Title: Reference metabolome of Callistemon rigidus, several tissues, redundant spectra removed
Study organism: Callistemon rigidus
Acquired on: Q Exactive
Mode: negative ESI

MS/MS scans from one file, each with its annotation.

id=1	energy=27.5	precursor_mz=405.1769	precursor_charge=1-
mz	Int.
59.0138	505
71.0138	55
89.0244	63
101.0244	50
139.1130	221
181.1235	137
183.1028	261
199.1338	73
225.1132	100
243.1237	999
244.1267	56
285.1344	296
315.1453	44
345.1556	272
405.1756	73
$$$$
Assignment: Ion formula C18H29O10-; adduct and structure open. (p = 1.00).
Peaks:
405.1756 = precursor
345.1556 = C16H25O8-
315.1453 = C15H23O7-
285.1344 = C14H21O6-
243.1237 = C12H19O5-
225.1132 = C12H17O4-
199.1338 = C11H19O3-
183.1028 = C10H15O3-
181.1235 = C11H17O2-
139.1130 = C9H15O-
101.0244 = C4H5O3-
89.0244 = C3H5O3-
71.0138 = C3H3O2-
59.0138 = C2H3O2-

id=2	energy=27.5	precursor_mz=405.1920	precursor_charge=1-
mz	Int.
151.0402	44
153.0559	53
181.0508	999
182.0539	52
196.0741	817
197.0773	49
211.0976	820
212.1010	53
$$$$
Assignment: C22H29O7-; most likely C22H30O7 as [M-H]-. No structure assigned. (p = 0.97).
Peaks:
211.0976 = C11H15O4-
196.0741 = C10H12O4-•
181.0508 = C9H9O4-
153.0559 = C8H9O3-
151.0402 = C8H7O3-

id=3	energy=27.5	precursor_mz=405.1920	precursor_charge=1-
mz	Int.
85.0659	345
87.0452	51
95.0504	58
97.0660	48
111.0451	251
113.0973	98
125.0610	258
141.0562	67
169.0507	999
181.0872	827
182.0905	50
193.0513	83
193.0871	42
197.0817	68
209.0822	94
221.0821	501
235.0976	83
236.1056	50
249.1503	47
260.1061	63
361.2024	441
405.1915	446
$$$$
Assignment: C22H29O7-; most likely C22H30O7 as [M-H]-. No structure assigned. (p = 0.99).
Peaks:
405.1915 = precursor
361.2024 = C21H29O5-
249.1503 = C15H21O3-
235.0976 = C13H15O4-
221.0821 = C12H13O4-
209.0822 = C11H13O4-
197.0817 = C10H13O4-
193.0871 = C11H13O3-
193.0513 = C10H9O4-
181.0872 = C10H13O3-
169.0507 = C8H9O4-
141.0562 = C7H9O3-
125.0610 = C7H9O2-
113.0973 = C7H13O-
111.0451 = C6H7O2-
97.0660 = C6H9O-
95.0504 = C6H7O-
87.0452 = C4H7O2-
85.0659 = C5H9O-

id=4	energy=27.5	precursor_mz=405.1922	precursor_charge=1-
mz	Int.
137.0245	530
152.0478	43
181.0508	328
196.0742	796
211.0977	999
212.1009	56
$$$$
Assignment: C22H29O7-; most likely C22H30O7 as [M-H]-. No structure assigned. (p = 0.96).
Peaks:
211.0977 = C11H15O4-
196.0742 = C10H12O4-•
181.0508 = C9H9O4-
137.0245 = C7H5O3-

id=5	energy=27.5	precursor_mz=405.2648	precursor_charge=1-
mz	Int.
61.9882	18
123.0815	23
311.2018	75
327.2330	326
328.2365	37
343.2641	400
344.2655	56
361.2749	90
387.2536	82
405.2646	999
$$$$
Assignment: C24H37O5-; most likely C24H38O5 as [M-H]-. No structure assigned. (p = 0.99).
Ranked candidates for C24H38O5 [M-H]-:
3alpha,12beta-Dihydroxy-11-oxo-5beta-cholan-24-oic Acid, CC(CCC(=O)O)C1CCC2C3CCC4CC(O)CCC4(C)C3C(=O)C(O)C12C, p=0.05
3alpha,9alpha-Dihydroxy-11-oxo-5beta-cholan-24-oic Acid, CC(CCC(=O)O)C1CCC2C3CCC4CC(O)CCC4(C)C3(O)C(=O)CC12C, p=0.04
7-Ketodeoxycholic acid, CC(CCC(=O)O)C1CCC2C3C(=O)CC4CC(O)CCC4(C)C3CC(O)C12C, p=0.03
not listed, p=0.88
Peaks:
405.2646 = precursor
387.2536 = C24H35O4-
361.2749 = C23H37O3-
343.2641 = C23H35O2-
327.2330 = C22H31O2-
311.2018 = C21H27O2-
123.0815 = C8H11O-
